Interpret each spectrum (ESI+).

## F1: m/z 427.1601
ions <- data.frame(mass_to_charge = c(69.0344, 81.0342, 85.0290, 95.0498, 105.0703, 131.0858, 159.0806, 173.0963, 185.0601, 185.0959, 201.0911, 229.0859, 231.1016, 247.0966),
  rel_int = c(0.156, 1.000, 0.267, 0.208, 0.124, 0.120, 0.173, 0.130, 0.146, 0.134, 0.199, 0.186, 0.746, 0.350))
Likely formula C20H26O10 ([M+H]+, ion C20H27O10+). (p = 0.92). Energy setting: 27.5.
Assigned peaks: m/z 247.0966 C14H15O4+ (loss of C6H12O6); m/z 231.1016 C14H15O3+ (loss of C6H12O7); m/z 229.0859 C14H13O3+ (loss of C6H14O7); m/z 201.0911 C13H13O2+; m/z 185.0959 C13H13O+; m/z 185.0601 C12H9O2+; m/z 173.0963 C12H13O+; m/z 159.0806 C11H11O+; m/z 131.0858 C10H11+; m/z 105.0703 C8H9+; m/z 95.0498 C6H7O+; m/z 85.0290 C4H5O2+; m/z 81.0342 C5H5O+; m/z 69.0344 C4H5O+

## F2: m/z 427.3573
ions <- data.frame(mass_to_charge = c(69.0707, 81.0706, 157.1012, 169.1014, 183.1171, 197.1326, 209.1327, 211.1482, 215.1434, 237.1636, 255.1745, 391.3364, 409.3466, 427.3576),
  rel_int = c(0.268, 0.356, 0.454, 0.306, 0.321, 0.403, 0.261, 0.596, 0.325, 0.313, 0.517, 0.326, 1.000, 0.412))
Ion formula C29H47O2+; adduct and structure open. (p = 0.98). Energy setting: 27.5.
Assigned peaks: m/z 427.3576 C29H47O2+ (precursor); m/z 409.3466 C29H45O+ (loss of H2O); m/z 391.3364 C29H43+ (loss of 2 H2O); m/z 255.1745 C18H23O+ (loss of C11H24O); m/z 215.1434 C15H19O+; m/z 211.1482 C16H19+; m/z 209.1327 C16H17+; m/z 197.1326 C15H17+; m/z 183.1171 C14H15+; m/z 169.1014 C13H13+; m/z 157.1012 C12H13+; m/z 81.0706 C6H9+; m/z 69.0707 C5H9+

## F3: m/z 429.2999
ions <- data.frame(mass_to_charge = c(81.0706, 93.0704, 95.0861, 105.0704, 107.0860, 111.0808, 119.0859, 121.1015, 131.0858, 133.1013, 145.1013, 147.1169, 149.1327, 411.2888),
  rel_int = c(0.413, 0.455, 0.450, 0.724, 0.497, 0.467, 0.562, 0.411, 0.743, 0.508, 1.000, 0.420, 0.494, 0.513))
Ion formula C27H41O4+; adduct and structure open. (p = 0.99). Energy setting: 27.5.
Assigned peaks: m/z 149.1327 C11H17+; m/z 147.1169 C11H15+; m/z 145.1013 C11H13+; m/z 133.1013 C10H13+; m/z 131.0858 C10H11+; m/z 121.1015 C9H13+; m/z 119.0859 C9H11+; m/z 111.0808 C7H11O+; m/z 107.0860 C8H11+; m/z 105.0704 C8H9+; m/z 95.0861 C7H11+; m/z 93.0704 C7H9+; m/z 81.0706 C6H9+

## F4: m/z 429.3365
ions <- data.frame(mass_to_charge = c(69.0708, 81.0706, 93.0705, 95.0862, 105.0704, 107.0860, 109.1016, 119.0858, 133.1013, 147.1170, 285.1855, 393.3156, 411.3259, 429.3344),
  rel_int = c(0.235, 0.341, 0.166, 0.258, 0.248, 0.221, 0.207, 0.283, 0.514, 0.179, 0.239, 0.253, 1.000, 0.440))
Ion formula C28H45O3+; adduct and structure open. (p = 1.00). Energy setting: 27.5.
Assigned peaks: m/z 429.3344 C28H45O3+ (precursor); m/z 411.3259 C28H43O2+ (loss of H2O); m/z 393.3156 C28H41O+ (loss of 2 H2O); m/z 285.1855 C19H25O2+ (loss of C9H20O); m/z 147.1170 C11H15+; m/z 133.1013 C10H13+; m/z 119.0858 C9H11+; m/z 109.1016 C8H13+; m/z 107.0860 C8H11+; m/z 105.0704 C8H9+; m/z 95.0862 C7H11+; m/z 93.0705 C7H9+; m/z 81.0706 C6H9+; m/z 69.0708 C5H9+

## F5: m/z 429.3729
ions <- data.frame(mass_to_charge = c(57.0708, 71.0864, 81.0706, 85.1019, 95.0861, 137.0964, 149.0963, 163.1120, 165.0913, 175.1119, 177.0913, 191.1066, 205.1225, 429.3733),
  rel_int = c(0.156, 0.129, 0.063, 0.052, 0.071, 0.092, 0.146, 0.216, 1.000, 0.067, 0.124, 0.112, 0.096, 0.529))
Ion formula C29H49O2+; adduct and structure open. Class: Prenol lipids. (p = 0.99). Energy setting: 27.5.
Assigned peaks: m/z 429.3733 C29H49O2+ (precursor); m/z 205.1225 C13H17O2+; m/z 191.1066 C12H15O2+; m/z 177.0913 C11H13O2+; m/z 175.1119 C12H15O+; m/z 165.0913 C10H13O2+; m/z 163.1120 C11H15O+; m/z 149.0963 C10H13O+; m/z 137.0964 C9H13O+; m/z 95.0861 C7H11+; m/z 85.1019 C6H13+; m/z 81.0706 C6H9+; m/z 71.0864 C5H11+; m/z 57.0708 C4H9+
Ranked candidates: 0.12 Cc1c(C)c2c(c(C)c1O)C=CC(C)(CCCC(C)CCCC(C)CCCC(C)C)O2 as [M+H]+; 0.09 Tocopherylquinone, CC1=C(C)C(=O)C(CCC(C)(O)CCCC(C)CCCC(C)CCCC(C)C)=C(C)C1=O as [M+H-H2O]+; 0.04 Cc1c(C)c2c(c(C)c1O)CCC(C)(CCCC(C)CCCC(C)CCCC(C)(C)O)O2 as [M+H-H2O]+; 0.03 13-hydroxy-alpha-tocopherol, Cc1c(C)c2c(c(C)c1O)CCC(C)(CCCC(C)CCCC(C)CCCC(C)CO)O2 as [M+H-H2O]+; 0.72 something else

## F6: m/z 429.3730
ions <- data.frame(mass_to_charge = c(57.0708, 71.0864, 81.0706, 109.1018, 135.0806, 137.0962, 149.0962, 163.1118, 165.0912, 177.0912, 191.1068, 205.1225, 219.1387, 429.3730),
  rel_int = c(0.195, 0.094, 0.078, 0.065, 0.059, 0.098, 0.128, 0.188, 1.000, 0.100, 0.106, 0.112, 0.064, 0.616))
Ion formula C29H49O2+; adduct and structure open. Class: Prenol lipids. (p = 0.99). Energy setting: 27.5.
Assigned peaks: m/z 429.3730 C29H49O2+ (precursor); m/z 219.1387 C14H19O2+; m/z 205.1225 C13H17O2+; m/z 191.1068 C12H15O2+; m/z 177.0912 C11H13O2+; m/z 165.0912 C10H13O2+; m/z 163.1118 C11H15O+; m/z 149.0962 C10H13O+; m/z 137.0962 C9H13O+; m/z 135.0806 C9H11O+; m/z 109.1018 C8H13+; m/z 81.0706 C6H9+; m/z 71.0864 C5H11+; m/z 57.0708 C4H9+

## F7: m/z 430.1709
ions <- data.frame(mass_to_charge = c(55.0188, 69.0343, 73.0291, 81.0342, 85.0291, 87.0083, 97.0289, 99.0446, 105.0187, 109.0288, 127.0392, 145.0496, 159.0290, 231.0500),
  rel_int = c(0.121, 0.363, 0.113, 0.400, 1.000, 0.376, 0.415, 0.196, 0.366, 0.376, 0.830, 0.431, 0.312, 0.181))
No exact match. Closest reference: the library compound, Cc1cc(OC2OC(COC(=O)CC(=O)O)C(O)C(O)C2O)c(C(C)C)cc1O ([M+NH4]+ 432.1864), shifted by -2.0157 (-H2). Likely C19H24O10, observed as [M+NH4]+. Energy setting: 27.5.
Assigned peaks: m/z 231.0500 C9H11O7+ (loss of C10H17NO3); m/z 159.0290 C6H7O5+; m/z 145.0496 C6H9O4+; m/z 127.0392 C6H7O3+; m/z 109.0288 C6H5O2+; m/z 105.0187 C3H5O4+; m/z 99.0446 C5H7O2+; m/z 97.0289 C5H5O2+; m/z 87.0083 C3H3O3+; m/z 85.0291 C4H5O2+; m/z 81.0342 C5H5O+; m/z 73.0291 C3H5O2+; m/z 69.0343 C4H5O+; m/z 55.0188 C3H3O+

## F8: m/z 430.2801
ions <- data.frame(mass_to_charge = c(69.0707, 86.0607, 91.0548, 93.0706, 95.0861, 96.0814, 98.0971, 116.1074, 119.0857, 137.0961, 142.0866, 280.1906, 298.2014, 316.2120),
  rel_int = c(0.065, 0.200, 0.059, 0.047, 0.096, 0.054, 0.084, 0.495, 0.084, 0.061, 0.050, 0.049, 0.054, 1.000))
Likely formula C22H39NO7 ([M+H]+, ion C22H40NO7+). (p = 0.88). Energy setting: 27.5.
Assigned peaks: m/z 316.2120 C16H30NO5+ (loss of C6H10O2); m/z 298.2014 C16H28NO4+ (loss of C6H12O3); m/z 280.1906 C16H26NO3+ (loss of C6H14O4); m/z 142.0866 C7H12NO2+; m/z 137.0961 C9H13O+; m/z 119.0857 C9H11+; m/z 116.1074 C6H14NO+; m/z 98.0971 C6H12N+; m/z 96.0814 C6H10N+; m/z 95.0861 C7H11+; m/z 93.0706 C7H9+; m/z 91.0548 C7H7+; m/z 86.0607 C4H8NO+; m/z 69.0707 C5H9+

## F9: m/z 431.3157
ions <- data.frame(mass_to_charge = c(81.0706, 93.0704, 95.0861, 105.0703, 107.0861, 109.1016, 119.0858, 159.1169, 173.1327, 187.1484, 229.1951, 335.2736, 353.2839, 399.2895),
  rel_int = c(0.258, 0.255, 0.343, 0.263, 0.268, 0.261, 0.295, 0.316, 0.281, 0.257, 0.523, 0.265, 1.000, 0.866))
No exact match. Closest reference: Methyl Deoxycholate, COC(=O)CCC(C)C1CCC2C3CCC4CC(O)CCC4(C)C3CC(O)C12C ([M+H-H2O]+ 389.3050), shifted by +42.0106 (+C2H2O). Ion formula C27H43O4+. Treat the relationship as a lead only. Energy setting: 27.5.
Assigned peaks: m/z 399.2895 C26H39O3+ (loss of CH4O); m/z 353.2839 C25H37O+ (loss of C2H6O3); m/z 229.1951 C17H25+; m/z 187.1484 C14H19+; m/z 173.1327 C13H17+; m/z 159.1169 C12H15+; m/z 119.0858 C9H11+; m/z 109.1016 C8H13+; m/z 107.0861 C8H11+; m/z 105.0703 C8H9+; m/z 95.0861 C7H11+; m/z 93.0704 C7H9+; m/z 81.0706 C6H9+

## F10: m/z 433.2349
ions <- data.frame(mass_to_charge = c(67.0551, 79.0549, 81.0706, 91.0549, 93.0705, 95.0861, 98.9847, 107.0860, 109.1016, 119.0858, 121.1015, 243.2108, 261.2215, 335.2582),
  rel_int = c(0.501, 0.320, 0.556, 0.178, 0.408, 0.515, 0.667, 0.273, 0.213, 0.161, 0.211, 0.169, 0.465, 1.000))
Likely formula C21H37O7P ([M+H]+, ion C21H38O7P+). Class: Glycerophospholipids. (p = 0.92). Energy setting: 27.5.
Assigned peaks: m/z 335.2582 C21H35O3+ (loss of H3PO4); m/z 261.2215 C18H29O+ (loss of C3H9O6P); m/z 243.2108 C18H27+ (loss of C3H11O7P); m/z 121.1015 C9H13+; m/z 119.0858 C9H11+; m/z 109.1016 C8H13+; m/z 107.0860 C8H11+; m/z 98.9847 H4O4P+; m/z 95.0861 C7H11+; m/z 93.0705 C7H9+; m/z 91.0549 C7H7+; m/z 81.0706 C6H9+; m/z 79.0549 C6H7+; m/z 67.0551 C5H7+

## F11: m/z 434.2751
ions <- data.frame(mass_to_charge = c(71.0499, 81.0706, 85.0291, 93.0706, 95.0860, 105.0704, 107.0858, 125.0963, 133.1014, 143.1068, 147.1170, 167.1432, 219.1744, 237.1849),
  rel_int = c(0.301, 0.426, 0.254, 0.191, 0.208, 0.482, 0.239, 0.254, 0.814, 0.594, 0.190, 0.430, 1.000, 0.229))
Likely formula C21H36O8 ([M+NH4]+, ion C21H40NO8+). (p = 0.99). Energy setting: 27.5.
Assigned peaks: m/z 237.1849 C15H25O2+ (loss of C6H15NO6); m/z 219.1744 C15H23O+; m/z 167.1432 C11H19O+; m/z 147.1170 C11H15+; m/z 143.1068 C8H15O2+; m/z 133.1014 C10H13+; m/z 125.0963 C8H13O+; m/z 107.0858 C8H11+; m/z 105.0704 C8H9+; m/z 95.0860 C7H11+; m/z 93.0706 C7H9+; m/z 85.0291 C4H5O2+; m/z 81.0706 C6H9+; m/z 71.0499 C4H7O+

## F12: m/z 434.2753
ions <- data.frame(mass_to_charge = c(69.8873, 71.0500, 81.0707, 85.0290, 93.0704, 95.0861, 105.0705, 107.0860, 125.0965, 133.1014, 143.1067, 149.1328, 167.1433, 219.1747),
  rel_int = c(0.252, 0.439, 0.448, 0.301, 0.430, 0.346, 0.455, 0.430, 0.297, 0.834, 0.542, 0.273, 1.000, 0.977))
Likely formula C21H36O8 ([M+NH4]+, ion C21H40NO8+). (p = 0.98). Energy setting: 27.5.
Assigned peaks: m/z 219.1747 C15H23O+; m/z 167.1433 C11H19O+; m/z 149.1328 C11H17+; m/z 143.1067 C8H15O2+; m/z 133.1014 C10H13+; m/z 125.0965 C8H13O+; m/z 107.0860 C8H11+; m/z 105.0705 C8H9+; m/z 95.0861 C7H11+; m/z 93.0704 C7H9+; m/z 85.0290 C4H5O2+; m/z 81.0707 C6H9+; m/z 71.0500 C4H7O+

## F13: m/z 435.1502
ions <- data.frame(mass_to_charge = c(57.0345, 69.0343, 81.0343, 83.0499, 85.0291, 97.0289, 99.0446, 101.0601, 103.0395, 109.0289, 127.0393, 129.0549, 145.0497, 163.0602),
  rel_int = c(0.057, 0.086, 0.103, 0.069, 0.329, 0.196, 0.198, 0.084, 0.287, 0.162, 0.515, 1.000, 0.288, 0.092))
Likely formula C18H26O12 ([M+H]+, ion C18H27O12+). Class: Saccharolipids. (p = 0.79). Energy setting: 27.5.
Assigned peaks: m/z 163.0602 C6H11O5+; m/z 145.0497 C6H9O4+; m/z 129.0549 C6H9O3+; m/z 127.0393 C6H7O3+; m/z 109.0289 C6H5O2+; m/z 103.0395 C4H7O3+; m/z 101.0601 C5H9O2+; m/z 99.0446 C5H7O2+; m/z 97.0289 C5H5O2+; m/z 85.0291 C4H5O2+; m/z 83.0499 C5H7O+; m/z 81.0343 C5H5O+; m/z 69.0343 C4H5O+; m/z 57.0345 C3H5O+
Ranked candidates for C18H26O12 [M+H]+: 0.12 CC1=C(OC2OC(COC(=O)CC(C)(O)CC(=O)O)C(O)C(O)C2O)C(=O)C(C)O1 (in silico); 0.88 something else

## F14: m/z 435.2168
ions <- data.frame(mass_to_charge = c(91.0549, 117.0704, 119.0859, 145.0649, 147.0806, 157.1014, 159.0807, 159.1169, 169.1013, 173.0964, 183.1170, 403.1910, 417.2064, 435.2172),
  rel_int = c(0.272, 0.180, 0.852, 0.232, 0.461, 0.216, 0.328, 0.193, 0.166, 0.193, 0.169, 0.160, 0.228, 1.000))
Best ion formula, uncertain: C27H31O5+. (p = 0.87). Energy setting: 27.5.
Assigned peaks: m/z 435.2172 C27H31O5+ (precursor); m/z 417.2064 C27H29O4+ (loss of H2O); m/z 403.1910 C26H27O4+ (loss of CH4O); m/z 183.1170 C14H15+; m/z 173.0964 C12H13O+; m/z 169.1013 C13H13+; m/z 159.1169 C12H15+; m/z 159.0807 C11H11O+; m/z 157.1014 C12H13+; m/z 147.0806 C10H11O+; m/z 145.0649 C10H9O+; m/z 119.0859 C9H11+; m/z 117.0704 C9H9+; m/z 91.0549 C7H7+

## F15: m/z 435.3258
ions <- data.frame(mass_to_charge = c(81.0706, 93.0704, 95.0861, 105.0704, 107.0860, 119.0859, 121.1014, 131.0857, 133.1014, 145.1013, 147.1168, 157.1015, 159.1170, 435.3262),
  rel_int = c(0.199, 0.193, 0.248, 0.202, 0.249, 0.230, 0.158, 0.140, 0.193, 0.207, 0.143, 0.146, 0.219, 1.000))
Ion formula C30H43O2+; adduct and structure open. Class: Prenol lipids. (p = 1.00). Energy setting: 27.5.
Assigned peaks: m/z 435.3262 C30H43O2+ (precursor); m/z 159.1170 C12H15+; m/z 157.1015 C12H13+; m/z 147.1168 C11H15+; m/z 145.1013 C11H13+; m/z 133.1014 C10H13+; m/z 131.0857 C10H11+; m/z 121.1014 C9H13+; m/z 119.0859 C9H11+; m/z 107.0860 C8H11+; m/z 105.0704 C8H9+; m/z 95.0861 C7H11+; m/z 93.0704 C7H9+; m/z 81.0706 C6H9+

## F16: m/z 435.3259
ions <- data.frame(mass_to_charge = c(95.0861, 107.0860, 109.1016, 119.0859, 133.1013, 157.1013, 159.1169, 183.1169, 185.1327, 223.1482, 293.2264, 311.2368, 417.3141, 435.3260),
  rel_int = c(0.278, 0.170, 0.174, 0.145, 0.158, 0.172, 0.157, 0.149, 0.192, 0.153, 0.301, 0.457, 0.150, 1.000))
Ion formula C30H43O2+; adduct and structure open. (p = 1.00). Energy setting: 27.5.
Assigned peaks: m/z 435.3260 C30H43O2+ (precursor); m/z 311.2368 C22H31O+ (loss of C8H12O); m/z 293.2264 C22H29+ (loss of C8H14O2); m/z 223.1482 C17H19+; m/z 185.1327 C14H17+; m/z 183.1169 C14H15+; m/z 159.1169 C12H15+; m/z 157.1013 C12H13+; m/z 133.1013 C10H13+; m/z 119.0859 C9H11+; m/z 109.1016 C8H13+; m/z 107.0860 C8H11+; m/z 95.0861 C7H11+

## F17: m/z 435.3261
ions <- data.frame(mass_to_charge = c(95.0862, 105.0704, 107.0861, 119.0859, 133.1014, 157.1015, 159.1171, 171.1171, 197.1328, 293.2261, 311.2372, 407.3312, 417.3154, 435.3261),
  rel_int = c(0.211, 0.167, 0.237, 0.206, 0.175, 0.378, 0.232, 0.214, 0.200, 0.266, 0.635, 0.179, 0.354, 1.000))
Level 3: related to the [M+H-2H2O]+ ion of a known compound, CC(C)=CC1CC(C2CCC3(C)C4=CCC5C(C)(C)C(O)CCC5(C)C4CC(C=O)=C23)C(O)O1, with +H2 (+2.0157 Da). That gives C30H43O2+. Most simply two more hydrogens (a reduced form), position undetermined. Treat the relationship as a lead only. Energy setting: 27.5.
Assigned peaks: m/z 435.3261 C30H43O2+ (precursor); m/z 417.3154 C30H41O+ (loss of H2O); m/z 407.3312 C29H43O+ (loss of CO); m/z 311.2372 C22H31O+ (loss of C8H12O); m/z 197.1328 C15H17+; m/z 171.1171 C13H15+; m/z 159.1171 C12H15+; m/z 157.1015 C12H13+; m/z 133.1014 C10H13+; m/z 119.0859 C9H11+; m/z 107.0861 C8H11+; m/z 105.0704 C8H9+; m/z 95.0862 C7H11+

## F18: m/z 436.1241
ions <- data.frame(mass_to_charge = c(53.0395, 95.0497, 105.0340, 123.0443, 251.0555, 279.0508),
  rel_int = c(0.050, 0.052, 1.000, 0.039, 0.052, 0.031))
Best ion formula, uncertain: C20H22NO10+. (p = 0.73). Energy setting: 27.5.
Assigned peaks: m/z 251.0555 C12H11O6+ (loss of C8H11NO4); m/z 105.0340 C7H5O+; m/z 95.0497 C6H7O+; m/z 53.0395 C4H5+

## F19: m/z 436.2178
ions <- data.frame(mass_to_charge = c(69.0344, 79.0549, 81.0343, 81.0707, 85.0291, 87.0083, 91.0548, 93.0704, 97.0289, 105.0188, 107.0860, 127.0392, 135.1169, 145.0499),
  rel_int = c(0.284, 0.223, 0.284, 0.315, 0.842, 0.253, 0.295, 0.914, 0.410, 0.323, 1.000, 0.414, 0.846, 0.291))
Likely formula C19H30O10 ([M+NH4]+, ion C19H34NO10+). (p = 0.97). Energy setting: 27.5.
Assigned peaks: m/z 145.0499 C6H9O4+; m/z 135.1169 C10H15+; m/z 127.0392 C6H7O3+; m/z 107.0860 C8H11+; m/z 105.0188 C3H5O4+; m/z 97.0289 C5H5O2+; m/z 93.0704 C7H9+; m/z 91.0548 C7H7+; m/z 87.0083 C3H3O3+; m/z 85.0291 C4H5O2+; m/z 81.0707 C6H9+; m/z 81.0343 C5H5O+; m/z 79.0549 C6H7+; m/z 69.0344 C4H5O+
Ranked candidates for C19H30O10 [M+NH4]+: 0.11 CC(C)C1=CC(OC2OC(COC(=O)CC(=O)O)C(O)C(O)C2O)C(C)(O)CC1; 0.04 CC(C)C1=C(OC2OC(COC(=O)CC(=O)O)C(O)C(O)C2O)CC(C)(O)CC1; 0.85 something else

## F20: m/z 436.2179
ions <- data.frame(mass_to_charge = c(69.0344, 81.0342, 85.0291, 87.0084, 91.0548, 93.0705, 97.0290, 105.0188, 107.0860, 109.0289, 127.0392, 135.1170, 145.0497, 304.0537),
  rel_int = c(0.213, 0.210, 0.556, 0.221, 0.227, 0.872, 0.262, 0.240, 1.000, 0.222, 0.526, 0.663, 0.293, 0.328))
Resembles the [M+NH4]+ spectrum of 2-[(2E)-4-hydroxy-3,7-dimethylocta-2,6-dienoxy]-6-(hydroxymethyl)oxane-3,4,5-triol (CC(C)=CCC(O)C(C)=CCOC1OC(CO)C(O)C(O)C1O, m/z 350.2173); the precursor differs by +C3H2O3. Formula C19H30O10, [M+NH4]+. The formula is firmer than the structure. Energy setting: 27.5.
Assigned peaks: m/z 145.0497 C6H9O4+; m/z 135.1170 C10H15+; m/z 127.0392 C6H7O3+; m/z 109.0289 C6H5O2+; m/z 107.0860 C8H11+; m/z 97.0290 C5H5O2+; m/z 93.0705 C7H9+; m/z 91.0548 C7H7+; m/z 85.0291 C4H5O2+; m/z 81.0342 C5H5O+; m/z 69.0344 C4H5O+

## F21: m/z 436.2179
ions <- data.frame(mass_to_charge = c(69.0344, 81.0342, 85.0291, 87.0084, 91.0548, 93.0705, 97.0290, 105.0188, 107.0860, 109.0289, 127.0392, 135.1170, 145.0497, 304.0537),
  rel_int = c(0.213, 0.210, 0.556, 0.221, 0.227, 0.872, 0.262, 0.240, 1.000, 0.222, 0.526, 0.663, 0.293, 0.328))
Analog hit: 2-[(2E)-4-hydroxy-3,7-dimethylocta-2,6-dienoxy]-6-(hydroxymethyl)oxane-3,4,5-triol | CC(C)=CCC(O)C(C)=CCOC1OC(CO)C(O)C(O)C1O | [M+NH4]+ | delta +86.0004 | +C3H2O3. That gives C19H30O10 ([M+NH4]+). The formula is firmer than the structure. Energy setting: 27.5.
Assigned peaks: m/z 145.0497 C6H9O4+; m/z 135.1170 C10H15+; m/z 127.0392 C6H7O3+; m/z 109.0289 C6H5O2+; m/z 107.0860 C8H11+; m/z 97.0290 C5H5O2+; m/z 93.0705 C7H9+; m/z 91.0548 C7H7+; m/z 85.0291 C4H5O2+; m/z 81.0342 C5H5O+; m/z 69.0344 C4H5O+

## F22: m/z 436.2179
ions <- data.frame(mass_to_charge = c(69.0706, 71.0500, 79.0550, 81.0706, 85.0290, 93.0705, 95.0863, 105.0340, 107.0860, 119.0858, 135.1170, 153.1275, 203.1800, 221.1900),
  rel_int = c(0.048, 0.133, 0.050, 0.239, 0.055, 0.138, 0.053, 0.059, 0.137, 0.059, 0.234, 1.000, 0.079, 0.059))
Likely formula C19H30O10 ([M+NH4]+, ion C19H34NO10+). (p = 0.97). Energy setting: 27.5.
Assigned peaks: m/z 221.1900 C15H25O+; m/z 203.1800 C15H23+; m/z 153.1275 C10H17O+; m/z 135.1170 C10H15+; m/z 119.0858 C9H11+; m/z 107.0860 C8H11+; m/z 105.0340 C7H5O+; m/z 95.0863 C7H11+; m/z 93.0705 C7H9+; m/z 85.0290 C4H5O2+; m/z 81.0706 C6H9+; m/z 79.0550 C6H7+; m/z 71.0500 C4H7O+; m/z 69.0706 C5H9+

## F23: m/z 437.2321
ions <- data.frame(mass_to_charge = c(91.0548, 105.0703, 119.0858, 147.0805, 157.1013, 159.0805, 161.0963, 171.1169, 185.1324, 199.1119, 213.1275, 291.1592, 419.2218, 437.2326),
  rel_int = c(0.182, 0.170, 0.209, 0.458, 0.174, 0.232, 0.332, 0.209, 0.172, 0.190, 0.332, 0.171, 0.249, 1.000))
Best ion formula, uncertain: C27H33O5+. (p = 0.63). Energy setting: 27.5.
Assigned peaks: m/z 437.2326 C27H33O5+ (precursor); m/z 419.2218 C27H31O4+ (loss of H2O); m/z 291.1592 C17H23O4+ (loss of C10H10O); m/z 213.1275 C15H17O+; m/z 199.1119 C14H15O+; m/z 185.1324 C14H17+; m/z 171.1169 C13H15+; m/z 161.0963 C11H13O+; m/z 159.0805 C11H11O+; m/z 157.1013 C12H13+; m/z 147.0805 C10H11O+; m/z 119.0858 C9H11+; m/z 105.0703 C8H9+; m/z 91.0548 C7H7+

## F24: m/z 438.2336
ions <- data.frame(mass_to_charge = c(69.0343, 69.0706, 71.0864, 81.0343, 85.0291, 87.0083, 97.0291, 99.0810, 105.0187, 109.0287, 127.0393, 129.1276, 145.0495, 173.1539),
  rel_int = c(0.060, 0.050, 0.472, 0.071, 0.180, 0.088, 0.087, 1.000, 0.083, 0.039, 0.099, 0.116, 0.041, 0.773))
Likely formula C19H32O10 ([M+NH4]+, ion C19H36NO10+). (p = 0.98). Energy setting: 27.5.
Assigned peaks: m/z 173.1539 C10H21O2+; m/z 145.0495 C6H9O4+; m/z 129.1276 C8H17O+; m/z 127.0393 C6H7O3+; m/z 105.0187 C3H5O4+; m/z 99.0810 C6H11O+; m/z 97.0291 C5H5O2+; m/z 87.0083 C3H3O3+; m/z 85.0291 C4H5O2+; m/z 81.0343 C5H5O+; m/z 71.0864 C5H11+; m/z 69.0706 C5H9+; m/z 69.0343 C4H5O+

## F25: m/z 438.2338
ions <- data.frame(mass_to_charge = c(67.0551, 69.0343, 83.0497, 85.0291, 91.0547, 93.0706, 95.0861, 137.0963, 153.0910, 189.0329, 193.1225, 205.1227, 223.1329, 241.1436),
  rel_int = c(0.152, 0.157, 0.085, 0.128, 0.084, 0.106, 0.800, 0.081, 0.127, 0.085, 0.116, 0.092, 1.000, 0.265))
Likely formula C19H32O10 ([M+NH4]+, ion C19H36NO10+). (p = 0.99). Energy setting: 27.5.
Assigned peaks: m/z 241.1436 C13H21O4+ (loss of C6H15NO6); m/z 223.1329 C13H19O3+; m/z 205.1227 C13H17O2+; m/z 193.1225 C12H17O2+; m/z 153.0910 C9H13O2+; m/z 137.0963 C9H13O+; m/z 95.0861 C7H11+; m/z 93.0706 C7H9+; m/z 91.0547 C7H7+; m/z 85.0291 C4H5O2+; m/z 83.0497 C5H7O+; m/z 69.0343 C4H5O+; m/z 67.0551 C5H7+

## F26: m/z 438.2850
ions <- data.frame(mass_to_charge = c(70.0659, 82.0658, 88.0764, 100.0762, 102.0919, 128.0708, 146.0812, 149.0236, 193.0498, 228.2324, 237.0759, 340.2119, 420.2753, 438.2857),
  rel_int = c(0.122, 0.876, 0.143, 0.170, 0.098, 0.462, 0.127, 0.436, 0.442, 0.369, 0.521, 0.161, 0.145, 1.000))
Ion formula C24H40NO6+; adduct and structure open. Class: Benzene and substituted derivatives. (p = 0.98). Energy setting: 27.5.
Assigned peaks: m/z 438.2857 C24H40NO6+ (precursor); m/z 420.2753 C24H38NO5+ (loss of H2O); m/z 340.2119 C18H30NO5+ (loss of C6H10O); m/z 237.0759 C12H13O5+; m/z 228.2324 C14H30NO+; m/z 193.0498 C10H9O4+; m/z 149.0236 C8H5O3+; m/z 146.0812 C6H12NO3+; m/z 128.0708 C6H10NO2+; m/z 102.0919 C5H12NO+; m/z 100.0762 C5H10NO+; m/z 88.0764 C4H10NO+; m/z 82.0658 C5H8N+; m/z 70.0659 C4H8N+

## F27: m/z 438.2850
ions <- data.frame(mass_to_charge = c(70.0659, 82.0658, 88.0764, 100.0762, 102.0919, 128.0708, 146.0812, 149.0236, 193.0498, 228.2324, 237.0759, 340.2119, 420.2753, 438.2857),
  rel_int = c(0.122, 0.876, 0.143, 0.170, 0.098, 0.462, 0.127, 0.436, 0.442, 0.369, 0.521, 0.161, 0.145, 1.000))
Ion formula C24H40NO6+; adduct and structure open. Class: Benzene and substituted derivatives. (p = 0.98). Energy setting: 27.5.
Assigned peaks: m/z 438.2857 C24H40NO6+ (precursor); m/z 420.2753 C24H38NO5+ (loss of H2O); m/z 340.2119 C18H30NO5+ (loss of C6H10O); m/z 237.0759 C12H13O5+; m/z 228.2324 C14H30NO+; m/z 193.0498 C10H9O4+; m/z 149.0236 C8H5O3+; m/z 146.0812 C6H12NO3+; m/z 128.0708 C6H10NO2+; m/z 102.0919 C5H12NO+; m/z 100.0762 C5H10NO+; m/z 88.0764 C4H10NO+; m/z 82.0658 C5H8N+; m/z 70.0659 C4H8N+

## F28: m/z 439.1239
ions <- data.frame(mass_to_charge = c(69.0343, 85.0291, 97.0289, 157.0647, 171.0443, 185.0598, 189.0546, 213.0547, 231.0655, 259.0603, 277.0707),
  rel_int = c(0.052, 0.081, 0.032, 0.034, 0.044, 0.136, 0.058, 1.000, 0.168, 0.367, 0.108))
Likely formula C20H22O11 ([M+H]+, ion C20H23O11+). (p = 0.92). Energy setting: 27.5.
Assigned peaks: m/z 277.0707 C14H13O6+ (loss of C6H10O5); m/z 259.0603 C14H11O5+ (loss of C6H12O6); m/z 231.0655 C13H11O4+; m/z 213.0547 C13H9O3+; m/z 189.0546 C11H9O3+; m/z 185.0598 C12H9O2+; m/z 171.0443 C11H7O2+; m/z 85.0291 C4H5O2+; m/z 69.0343 C4H5O+

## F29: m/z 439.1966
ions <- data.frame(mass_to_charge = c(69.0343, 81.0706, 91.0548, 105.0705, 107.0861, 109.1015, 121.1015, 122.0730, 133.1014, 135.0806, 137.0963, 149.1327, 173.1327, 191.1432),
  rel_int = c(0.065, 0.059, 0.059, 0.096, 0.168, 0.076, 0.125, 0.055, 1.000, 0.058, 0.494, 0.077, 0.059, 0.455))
Ion formula C22H31O9+; adduct and structure open. (p = 0.94). Energy setting: 27.5.
Assigned peaks: m/z 191.1432 C13H19O+; m/z 173.1327 C13H17+; m/z 149.1327 C11H17+; m/z 137.0963 C9H13O+; m/z 135.0806 C9H11O+; m/z 133.1014 C10H13+; m/z 121.1015 C9H13+; m/z 109.1015 C8H13+; m/z 107.0861 C8H11+; m/z 105.0705 C8H9+; m/z 91.0548 C7H7+; m/z 81.0706 C6H9+; m/z 69.0343 C4H5O+

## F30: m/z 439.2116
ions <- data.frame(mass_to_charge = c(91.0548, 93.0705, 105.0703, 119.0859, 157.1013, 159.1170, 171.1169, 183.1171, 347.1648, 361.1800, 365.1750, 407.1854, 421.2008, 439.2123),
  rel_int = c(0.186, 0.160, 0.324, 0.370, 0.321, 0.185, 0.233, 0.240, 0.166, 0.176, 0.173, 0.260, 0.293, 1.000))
Ion formula C26H31O6+; adduct and structure open. (p = 0.99). Energy setting: 27.5.
Assigned peaks: m/z 439.2123 C26H31O6+ (precursor); m/z 421.2008 C26H29O5+ (loss of H2O); m/z 407.1854 C25H27O5+ (loss of CH4O); m/z 365.1750 C23H25O4+ (loss of C3H6O2); m/z 361.1800 C24H25O3+ (loss of C2H6O3); m/z 347.1648 C23H23O3+ (loss of C3H8O3); m/z 183.1171 C14H15+; m/z 171.1169 C13H15+; m/z 159.1170 C12H15+; m/z 157.1013 C12H13+; m/z 119.0859 C9H11+; m/z 105.0703 C8H9+; m/z 93.0705 C7H9+; m/z 91.0548 C7H7+

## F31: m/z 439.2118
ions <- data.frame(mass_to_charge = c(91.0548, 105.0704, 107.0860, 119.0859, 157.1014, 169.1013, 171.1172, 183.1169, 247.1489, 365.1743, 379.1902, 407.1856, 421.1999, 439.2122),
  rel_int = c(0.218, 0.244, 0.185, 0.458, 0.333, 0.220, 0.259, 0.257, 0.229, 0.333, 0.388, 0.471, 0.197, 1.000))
Ion formula C26H31O6+; adduct and structure open. (p = 0.99). Energy setting: 27.5.
Assigned peaks: m/z 439.2122 C26H31O6+ (precursor); m/z 407.1856 C25H27O5+ (loss of CH4O); m/z 379.1902 C24H27O4+ (loss of C2H4O2); m/z 247.1489 C19H19+ (loss of C7H12O6); m/z 183.1169 C14H15+; m/z 171.1172 C13H15+; m/z 169.1013 C13H13+; m/z 157.1014 C12H13+; m/z 119.0859 C9H11+; m/z 107.0860 C8H11+; m/z 105.0704 C8H9+; m/z 91.0548 C7H7+

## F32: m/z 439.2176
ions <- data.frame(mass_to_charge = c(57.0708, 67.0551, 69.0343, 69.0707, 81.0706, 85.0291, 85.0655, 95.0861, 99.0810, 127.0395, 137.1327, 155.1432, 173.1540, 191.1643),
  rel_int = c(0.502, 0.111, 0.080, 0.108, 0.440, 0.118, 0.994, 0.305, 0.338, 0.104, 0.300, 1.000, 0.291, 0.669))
Likely formula C19H34O11 ([M+H]+, ion C19H35O11+). (p = 0.98). Energy setting: 27.5.
Assigned peaks: m/z 191.1643 C10H23O3+; m/z 173.1540 C10H21O2+; m/z 155.1432 C10H19O+; m/z 137.1327 C10H17+; m/z 127.0395 C6H7O3+; m/z 99.0810 C6H11O+; m/z 95.0861 C7H11+; m/z 85.0655 C5H9O+; m/z 85.0291 C4H5O2+; m/z 81.0706 C6H9+; m/z 69.0707 C5H9+; m/z 69.0343 C4H5O+; m/z 67.0551 C5H7+; m/z 57.0708 C4H9+

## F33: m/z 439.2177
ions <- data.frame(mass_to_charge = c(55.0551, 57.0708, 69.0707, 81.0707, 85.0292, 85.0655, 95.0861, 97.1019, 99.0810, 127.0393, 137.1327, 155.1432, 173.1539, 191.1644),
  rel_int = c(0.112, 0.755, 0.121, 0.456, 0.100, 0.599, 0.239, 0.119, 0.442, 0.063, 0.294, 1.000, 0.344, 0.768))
Likely formula C19H34O11 ([M+H]+, ion C19H35O11+). (p = 0.98). Energy setting: 27.5.
Assigned peaks: m/z 191.1644 C10H23O3+; m/z 173.1539 C10H21O2+; m/z 155.1432 C10H19O+; m/z 137.1327 C10H17+; m/z 127.0393 C6H7O3+; m/z 99.0810 C6H11O+; m/z 97.1019 C7H13+; m/z 95.0861 C7H11+; m/z 85.0655 C5H9O+; m/z 85.0292 C4H5O2+; m/z 81.0707 C6H9+; m/z 69.0707 C5H9+; m/z 57.0708 C4H9+; m/z 55.0551 C4H7+

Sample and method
Organism listed for the study: Melia azedarach
Mass spectrometer: Q Exactive
Dataset: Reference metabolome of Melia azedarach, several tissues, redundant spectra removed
